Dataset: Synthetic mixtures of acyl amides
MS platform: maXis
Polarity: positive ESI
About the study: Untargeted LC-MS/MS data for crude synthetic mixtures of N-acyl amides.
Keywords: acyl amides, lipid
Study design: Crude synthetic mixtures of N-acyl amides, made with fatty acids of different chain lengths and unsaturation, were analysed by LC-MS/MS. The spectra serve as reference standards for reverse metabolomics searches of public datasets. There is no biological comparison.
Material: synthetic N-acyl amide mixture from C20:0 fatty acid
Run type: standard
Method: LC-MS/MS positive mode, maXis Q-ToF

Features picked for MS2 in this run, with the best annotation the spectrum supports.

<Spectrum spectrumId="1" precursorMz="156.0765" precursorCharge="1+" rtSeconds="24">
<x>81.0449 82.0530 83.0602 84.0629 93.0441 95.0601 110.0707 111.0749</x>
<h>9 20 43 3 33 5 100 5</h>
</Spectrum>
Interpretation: Neutral formula C6H9N3O2 ([M+H]+); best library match histidine, SMILES NC(Cc1cnc[nH]1)C(=O)O. Belongs to Organic acids and derivatives > Carboxylic acids and derivatives.

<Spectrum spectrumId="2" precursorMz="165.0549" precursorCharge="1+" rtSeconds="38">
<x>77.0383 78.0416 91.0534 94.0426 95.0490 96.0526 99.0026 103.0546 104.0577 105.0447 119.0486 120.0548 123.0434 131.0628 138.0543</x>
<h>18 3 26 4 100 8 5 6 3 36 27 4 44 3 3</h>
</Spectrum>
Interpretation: Main product ions: 119.0486 C8H7O+, 95.0490 C6H7O+, 91.0534 C7H7+. Ion formula C9H9O3+; adduct and structure open.

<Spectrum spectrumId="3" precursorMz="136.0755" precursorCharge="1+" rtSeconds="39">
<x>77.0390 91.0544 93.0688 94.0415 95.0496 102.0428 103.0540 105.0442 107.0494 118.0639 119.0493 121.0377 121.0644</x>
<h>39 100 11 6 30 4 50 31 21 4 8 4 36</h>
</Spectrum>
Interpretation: Fragment formulas: 119.0493 C8H7O+, 107.0494 C7H7O+, 95.0496 C6H7O+, 93.0688 C7H9+, 91.0544 C7H7+, 77.0390 C6H5+. Ion formula C8H10NO+; adduct and structure open. May be an in-source fragment.

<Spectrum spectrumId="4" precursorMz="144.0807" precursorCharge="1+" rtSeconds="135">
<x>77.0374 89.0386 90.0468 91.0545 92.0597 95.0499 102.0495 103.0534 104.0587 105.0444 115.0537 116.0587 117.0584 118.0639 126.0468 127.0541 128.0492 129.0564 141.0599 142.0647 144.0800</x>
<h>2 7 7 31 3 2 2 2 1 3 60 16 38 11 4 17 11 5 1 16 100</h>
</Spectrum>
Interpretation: Fragment formulas: 128.0492 C9H6N+, 127.0541 C10H7+, 115.0537 C9H7+, 91.0545 C7H7+. Ion formula C10H10N+; adduct and structure open. Class: Indoles and derivatives.

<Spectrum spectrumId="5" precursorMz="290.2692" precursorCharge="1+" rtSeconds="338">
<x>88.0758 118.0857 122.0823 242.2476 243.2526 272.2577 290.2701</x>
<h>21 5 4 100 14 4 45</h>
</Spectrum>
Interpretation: Assigned ions: 242.2476 C15H32NO+, 88.0758 C4H10NO+. C16H36NO3+; most likely C16H35NO3 as [M+H]+. No structure assigned. Class: Organonitrogen compounds.
Chance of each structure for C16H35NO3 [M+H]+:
N,N-bis(2-hydroxyethyl)dodecan-1-amine oxide, CCCCCCCCCCCC[N+]([O-])(CCO)CCO, p=46%
not listed, p=54%

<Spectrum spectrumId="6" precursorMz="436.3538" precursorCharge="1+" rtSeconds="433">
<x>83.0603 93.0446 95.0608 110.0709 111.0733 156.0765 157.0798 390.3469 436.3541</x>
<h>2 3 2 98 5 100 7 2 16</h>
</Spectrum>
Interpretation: Fragments: 156.0765 C6H10N3O2+, 110.0709 C5H8N3+. C25H45N3O3, seen as [M+H]+. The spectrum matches His-C19:0, CCCCCCCCCCCCCCCCCCC(=O)NC(Cc1ncc[nH]1)C(=O)O (MSI level 2). Chain isomers are possible.

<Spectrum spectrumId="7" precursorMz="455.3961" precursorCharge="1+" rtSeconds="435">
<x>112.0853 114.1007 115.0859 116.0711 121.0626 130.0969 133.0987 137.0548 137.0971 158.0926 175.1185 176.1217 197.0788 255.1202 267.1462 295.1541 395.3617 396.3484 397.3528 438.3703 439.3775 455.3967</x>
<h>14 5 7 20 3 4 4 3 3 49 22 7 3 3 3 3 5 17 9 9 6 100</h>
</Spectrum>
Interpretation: Fragment formulas: 175.1185 C6H15N4O2+, 158.0926 C6H12N3O2+. C25H51N4O3+; most likely C25H50N4O3 as [M+H]+. No structure assigned. Class: Carboxylic acids and derivatives.
Chance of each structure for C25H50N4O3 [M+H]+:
CCCCCCCCCCCCCCCCCCC(=O)NC(CCCNC(=N)N)C(=O)O (in silico), p=11%
not listed, p=89%

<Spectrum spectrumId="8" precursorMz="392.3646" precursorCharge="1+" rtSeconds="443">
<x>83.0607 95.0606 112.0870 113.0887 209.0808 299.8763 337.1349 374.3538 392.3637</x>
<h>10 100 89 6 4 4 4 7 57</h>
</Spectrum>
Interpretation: Fragments: 112.0870 C5H10N3+, 95.0606 C5H7N2+, 83.0607 C4H7N2+. C24H46N3O+; most likely C24H45N3O as [M+H]+. No structure assigned. Class: Fatty Acyls.

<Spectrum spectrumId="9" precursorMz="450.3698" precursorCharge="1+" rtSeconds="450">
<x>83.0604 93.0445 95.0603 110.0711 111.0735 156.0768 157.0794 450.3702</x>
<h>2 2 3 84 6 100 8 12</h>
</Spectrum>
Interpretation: Assigned ions: 156.0768 C6H10N3O2+, 110.0711 C5H8N3+, 95.0603 C5H7N2+. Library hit: His-C20:0; C26H47N3O3; [M+H]+; CCCCCCCCCCCCCCCCCCCC(=O)NC(Cc1ncc[nH]1)C(=O)O. Chain, branch and double-bond positions are not determined.

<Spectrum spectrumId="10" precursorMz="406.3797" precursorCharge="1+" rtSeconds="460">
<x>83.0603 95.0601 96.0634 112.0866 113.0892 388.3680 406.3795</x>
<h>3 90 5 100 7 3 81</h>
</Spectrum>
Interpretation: Fragment formulas: 112.0866 C5H10N3+, 95.0601 C5H7N2+. C25H48N3O+; most likely C25H47N3O as [M+H]+. No structure assigned. Class: Fatty Acyls.

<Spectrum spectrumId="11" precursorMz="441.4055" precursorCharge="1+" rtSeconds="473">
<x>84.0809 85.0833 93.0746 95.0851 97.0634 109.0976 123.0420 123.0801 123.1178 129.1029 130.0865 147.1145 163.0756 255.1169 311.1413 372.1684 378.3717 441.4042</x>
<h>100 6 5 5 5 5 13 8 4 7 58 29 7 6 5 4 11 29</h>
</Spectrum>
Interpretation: Assigned ions: 378.3717 C25H48NO+, 130.0865 C6H12NO2+, 84.0809 C5H10N+. C26H53N2O3+; most likely C26H52N2O3 as [M+H]+. No structure assigned. Class: Carboxylic acids and derivatives.
Chance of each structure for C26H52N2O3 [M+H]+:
6-amino-2-(icosanoylamino)hexanoic acid, CCCCCCCCCCCCCCCCCCCC(=O)NC(CCCCN)C(=O)O (in silico), p=12%
not listed, p=88%

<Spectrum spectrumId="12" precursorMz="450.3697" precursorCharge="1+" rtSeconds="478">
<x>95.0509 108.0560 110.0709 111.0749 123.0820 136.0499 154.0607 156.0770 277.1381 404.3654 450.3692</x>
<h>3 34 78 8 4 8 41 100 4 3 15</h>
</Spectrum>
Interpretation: Fragment formulas: 156.0770 C6H10N3O2+, 154.0607 C6H8N3O2+, 110.0709 C5H8N3+, 108.0560 C5H6N3+. [M+H]+ of C26H47N3O3: His-C20:0, CCCCCCCCCCCCCCCCCCCC(=O)NC(Cc1ncc[nH]1)C(=O)O, or an isomer much like it. Class: Carboxylic acids and derivatives.

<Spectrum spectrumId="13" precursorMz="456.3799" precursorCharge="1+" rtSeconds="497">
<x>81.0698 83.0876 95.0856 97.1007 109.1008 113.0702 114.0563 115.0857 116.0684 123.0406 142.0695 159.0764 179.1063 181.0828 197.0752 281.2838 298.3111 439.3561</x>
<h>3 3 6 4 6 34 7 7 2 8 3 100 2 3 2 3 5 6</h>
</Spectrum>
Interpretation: Fragments: 159.0764 C6H11N2O3+, 115.0857 C5H11N2O+, 113.0702 C5H9N2O+, 109.1008 C8H13+. [M+H]+, C25H49N3O4, CCCCCCCCCCCCCCCCCCC(=O)NC(CCCNC(N)=O)C(=O)O, Citrulline-C19:0 [level 2] Chain isomers are possible.

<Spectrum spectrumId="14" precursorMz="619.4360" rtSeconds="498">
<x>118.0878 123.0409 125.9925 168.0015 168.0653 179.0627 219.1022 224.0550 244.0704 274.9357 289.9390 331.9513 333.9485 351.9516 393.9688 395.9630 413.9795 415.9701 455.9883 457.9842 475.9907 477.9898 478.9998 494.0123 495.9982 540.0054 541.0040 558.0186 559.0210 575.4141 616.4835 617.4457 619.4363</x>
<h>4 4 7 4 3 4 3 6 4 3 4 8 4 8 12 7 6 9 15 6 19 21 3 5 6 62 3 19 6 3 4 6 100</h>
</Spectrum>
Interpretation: Unassigned.

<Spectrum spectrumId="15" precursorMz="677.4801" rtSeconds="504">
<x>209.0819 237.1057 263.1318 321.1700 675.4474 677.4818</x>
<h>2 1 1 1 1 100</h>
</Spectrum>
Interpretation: Unknown.

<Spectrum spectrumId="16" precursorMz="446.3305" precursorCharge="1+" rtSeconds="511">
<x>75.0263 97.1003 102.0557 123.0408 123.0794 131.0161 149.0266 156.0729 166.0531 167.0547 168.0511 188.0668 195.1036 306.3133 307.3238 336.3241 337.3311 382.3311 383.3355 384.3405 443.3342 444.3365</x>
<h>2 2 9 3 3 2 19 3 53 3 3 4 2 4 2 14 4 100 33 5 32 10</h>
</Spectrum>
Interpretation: Fragments: 382.3311 C23H44NO3+, 166.0531 C5H12NO3S+. C24H48NO4S+; most likely C24H47NO4S as [M+H]+. No structure assigned. Class: Carboxylic acids and derivatives.
Chance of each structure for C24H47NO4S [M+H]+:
CCCCCCCCCCCCCCCCCCC(=O)NC(CCS(C)=O)C(=O)O (in silico), p=17%
not listed, p=83%

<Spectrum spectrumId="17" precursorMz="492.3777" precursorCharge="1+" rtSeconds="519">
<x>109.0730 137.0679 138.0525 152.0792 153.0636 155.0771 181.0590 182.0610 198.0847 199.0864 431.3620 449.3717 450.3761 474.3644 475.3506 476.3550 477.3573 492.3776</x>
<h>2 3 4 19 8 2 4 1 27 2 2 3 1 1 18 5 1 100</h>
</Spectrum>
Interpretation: Peaks explained: 475.3506 C26H48N2NaO4+, 198.0847 C6H13N3NaO3+, 153.0636 C5H10N2NaO2+, 152.0792 C5H11N3NaO+. C26H51N3NaO4+; most likely C26H51N3O4 as [M+Na]+. No structure assigned. Class: Carboxylic acids and derivatives.
Chance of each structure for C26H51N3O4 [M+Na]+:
Citrulline-C20:0, CCCCCCCCCCCCCCCCCCCC(=O)NC(CCCNC(N)=O)C(=O)O (in silico), p=12%
not listed, p=88%

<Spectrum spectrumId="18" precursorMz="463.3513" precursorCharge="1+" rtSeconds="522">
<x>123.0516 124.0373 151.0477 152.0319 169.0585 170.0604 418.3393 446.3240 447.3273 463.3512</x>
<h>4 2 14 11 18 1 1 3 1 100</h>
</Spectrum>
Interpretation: Assigned ions: 169.0585 C5H10N2NaO3+, 151.0477 C5H8N2NaO2+. [M+Na]+ of C25H48N2O4; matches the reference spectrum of CCCCCCCCCCCCCCCCCCCC(=O)NC(CCC(N)=O)C(=O)O. Chain, branch and double-bond positions are not determined.
